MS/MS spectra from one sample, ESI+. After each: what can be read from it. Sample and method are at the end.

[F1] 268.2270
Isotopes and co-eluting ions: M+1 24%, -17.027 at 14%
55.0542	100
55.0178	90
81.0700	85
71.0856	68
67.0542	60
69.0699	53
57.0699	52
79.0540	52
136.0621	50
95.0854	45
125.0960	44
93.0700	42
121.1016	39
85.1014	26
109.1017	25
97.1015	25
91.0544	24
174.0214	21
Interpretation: The ion is C16H30NO2+. Confidence 0.98. Retention time: 0.8 min. CE 50.
Assigned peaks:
- 125.0960 = C8H13O+
- 121.1016 = C9H13+
- 109.1017 = C8H13+
- 97.1015 = C7H13+
- 95.0854 = C7H11+
- 93.0700 = C7H9+
- 91.0544 = C7H7+
- 85.1014 = C6H13+
- 81.0700 = C6H9+
- 79.0540 = C6H7+
- 71.0856 = C5H11+
- 69.0699 = C5H9+
- 67.0542 = C5H7+
- 57.0699 = C4H9+
- 55.0542 = C4H7+
- 55.0178 = C3H3O+

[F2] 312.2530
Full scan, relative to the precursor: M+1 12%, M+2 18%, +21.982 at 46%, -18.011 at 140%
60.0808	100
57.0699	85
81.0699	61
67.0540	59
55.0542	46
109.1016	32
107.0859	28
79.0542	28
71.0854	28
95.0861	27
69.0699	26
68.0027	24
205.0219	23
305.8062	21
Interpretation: The ion is C18H34NO3+. Confidence 1.00. Retention time: 0.8 min. CE 50.
Assigned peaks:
- 109.1016 = C8H13+
- 107.0859 = C8H11+
- 95.0861 = C7H11+
- 81.0699 = C6H9+
- 79.0542 = C6H7+
- 71.0854 = C5H11+
- 69.0699 = C5H9+
- 67.0540 = C5H7+
- 60.0808 = C3H10N+
- 57.0699 = C4H9+
- 55.0542 = C4H7+

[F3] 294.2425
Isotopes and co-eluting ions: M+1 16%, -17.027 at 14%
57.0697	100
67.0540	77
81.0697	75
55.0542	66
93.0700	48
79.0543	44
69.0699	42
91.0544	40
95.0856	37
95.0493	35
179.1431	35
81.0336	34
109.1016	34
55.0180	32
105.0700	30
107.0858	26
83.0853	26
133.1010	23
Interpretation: The ion is C18H32NO2+. Confidence 0.99. Retention time: 0.8 min. CE 50.
Assigned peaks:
- 179.1431 = C12H19O+
- 133.1010 = C10H13+
- 109.1016 = C8H13+
- 107.0858 = C8H11+
- 105.0700 = C8H9+
- 95.0856 = C7H11+
- 95.0493 = C6H7O+
- 93.0700 = C7H9+
- 91.0544 = C7H7+
- 83.0853 = C6H11+
- 81.0697 = C6H9+
- 81.0336 = C5H5O+
- 79.0543 = C6H7+
- 69.0699 = C5H9+
- 67.0540 = C5H7+
- 57.0697 = C4H9+
- 55.0542 = C4H7+
- 55.0180 = C3H3O+

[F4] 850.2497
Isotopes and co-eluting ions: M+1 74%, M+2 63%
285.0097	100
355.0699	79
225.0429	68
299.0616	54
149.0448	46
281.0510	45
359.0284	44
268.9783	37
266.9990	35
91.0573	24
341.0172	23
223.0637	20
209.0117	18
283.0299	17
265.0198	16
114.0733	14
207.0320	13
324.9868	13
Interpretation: Unknown. Retention time: 0.8 min. CE 50.

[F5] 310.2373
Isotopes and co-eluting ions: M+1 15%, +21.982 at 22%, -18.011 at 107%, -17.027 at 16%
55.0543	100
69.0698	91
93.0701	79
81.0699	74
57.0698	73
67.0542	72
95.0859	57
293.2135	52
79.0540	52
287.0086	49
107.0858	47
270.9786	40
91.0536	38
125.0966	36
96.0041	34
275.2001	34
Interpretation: Ion C18H32NO3+, likely [M+NH4]+ of C18H28O3; structure open. Confidence 0.85. Retention time: 0.8 min. CE 50.
Assigned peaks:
- 275.2001 = C18H27O2+ (loss of H2O + NH3)
- 125.0966 = C8H13O+
- 107.0858 = C8H11+
- 95.0859 = C7H11+
- 93.0701 = C7H9+
- 91.0536 = C7H7+
- 81.0699 = C6H9+
- 79.0540 = C6H7+
- 69.0698 = C5H9+
- 67.0542 = C5H7+
- 57.0698 = C4H9+
- 55.0543 = C4H7+

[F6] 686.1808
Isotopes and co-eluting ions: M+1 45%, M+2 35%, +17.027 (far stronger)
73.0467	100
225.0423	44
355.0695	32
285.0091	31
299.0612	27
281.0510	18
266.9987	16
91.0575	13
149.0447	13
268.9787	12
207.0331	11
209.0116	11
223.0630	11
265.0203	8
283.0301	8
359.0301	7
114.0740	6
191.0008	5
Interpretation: Unassigned. Retention time: 0.8 min. CE 50.

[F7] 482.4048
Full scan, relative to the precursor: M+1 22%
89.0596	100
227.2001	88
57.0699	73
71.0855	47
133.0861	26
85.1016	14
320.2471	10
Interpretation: Ion C25H56NO7+, likely [M+NH4]+ of C25H52O7; structure open. Likely class: Organooxygen compounds. Confidence 0.91. Retention time: 0.7 min. CE 50.
Assigned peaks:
- 227.2001 = C14H27O2+
- 85.1016 = C6H13+
- 71.0855 = C5H11+
- 57.0699 = C4H9+
Possible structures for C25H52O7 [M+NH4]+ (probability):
- CCCCCCCCCCCCCOCCOCCOCCOCCOCCOCCO: 48%
- CC(C)CCCCCCCCCCOCCOCCOCCOCCOCCOCCO: 7%
- other: 45%

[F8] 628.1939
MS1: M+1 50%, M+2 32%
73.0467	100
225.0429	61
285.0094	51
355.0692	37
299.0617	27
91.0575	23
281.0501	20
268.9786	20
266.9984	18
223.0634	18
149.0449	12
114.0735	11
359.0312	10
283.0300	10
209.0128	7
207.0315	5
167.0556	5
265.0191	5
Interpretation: No confident match or formula. Retention time: 0.8 min. CE 50.

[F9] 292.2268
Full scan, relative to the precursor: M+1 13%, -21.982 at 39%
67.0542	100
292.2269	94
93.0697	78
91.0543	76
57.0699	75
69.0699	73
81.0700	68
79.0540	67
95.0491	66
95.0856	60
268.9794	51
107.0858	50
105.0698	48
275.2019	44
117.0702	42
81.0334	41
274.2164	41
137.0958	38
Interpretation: The ion is C18H30NO2+. Confidence 0.95. Retention time: 0.8 min. CE 50.
Assigned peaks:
- 292.2269 = precursor
- 274.2164 = C18H28NO+ (loss of H2O)
- 137.0958 = C9H13O+
- 117.0702 = C9H9+
- 107.0858 = C8H11+
- 105.0698 = C8H9+
- 95.0856 = C7H11+
- 95.0491 = C6H7O+
- 93.0697 = C7H9+
- 91.0543 = C7H7+
- 81.0700 = C6H9+
- 81.0334 = C5H5O+
- 79.0540 = C6H7+
- 69.0699 = C5H9+
- 67.0542 = C5H7+
- 57.0699 = C4H9+

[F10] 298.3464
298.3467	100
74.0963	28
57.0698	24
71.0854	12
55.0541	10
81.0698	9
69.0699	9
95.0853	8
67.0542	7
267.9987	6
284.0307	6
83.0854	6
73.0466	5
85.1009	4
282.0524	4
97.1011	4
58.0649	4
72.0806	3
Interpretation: The ion is C20H44N+. Confidence 1.00. Retention time: 0.8 min. CE 50.
Assigned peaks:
- 298.3467 = precursor
- 97.1011 = C7H13+
- 85.1009 = C6H13+
- 83.0854 = C6H11+
- 74.0963 = C4H12N+
- 72.0806 = C4H10N+
- 71.0854 = C5H11+
- 69.0699 = C5H9+
- 58.0649 = C3H8N+
- 57.0698 = C4H9+
- 55.0541 = C4H7+
Possible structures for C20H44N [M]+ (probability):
- Ethyl-hexadecyl-dimethylammonium, CCCCCCCCCCCCCCCC[N+](C)(C)CC: 15%
- other: 85%

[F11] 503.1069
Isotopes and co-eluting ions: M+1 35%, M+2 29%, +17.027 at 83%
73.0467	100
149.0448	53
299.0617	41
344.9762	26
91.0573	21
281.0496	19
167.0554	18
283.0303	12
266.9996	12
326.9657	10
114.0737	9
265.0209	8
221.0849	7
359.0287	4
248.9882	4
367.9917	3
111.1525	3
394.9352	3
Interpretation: No confident match or formula. Retention time: 0.8 min. CE 50.

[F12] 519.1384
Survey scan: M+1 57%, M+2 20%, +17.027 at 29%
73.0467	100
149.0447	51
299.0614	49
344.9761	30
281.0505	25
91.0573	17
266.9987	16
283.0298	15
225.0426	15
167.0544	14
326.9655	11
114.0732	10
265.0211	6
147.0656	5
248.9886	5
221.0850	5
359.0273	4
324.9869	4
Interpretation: Unassigned. Retention time: 0.8 min. CE 50.

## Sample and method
Instrument: Thermo Orbitrap Exploris 240
Run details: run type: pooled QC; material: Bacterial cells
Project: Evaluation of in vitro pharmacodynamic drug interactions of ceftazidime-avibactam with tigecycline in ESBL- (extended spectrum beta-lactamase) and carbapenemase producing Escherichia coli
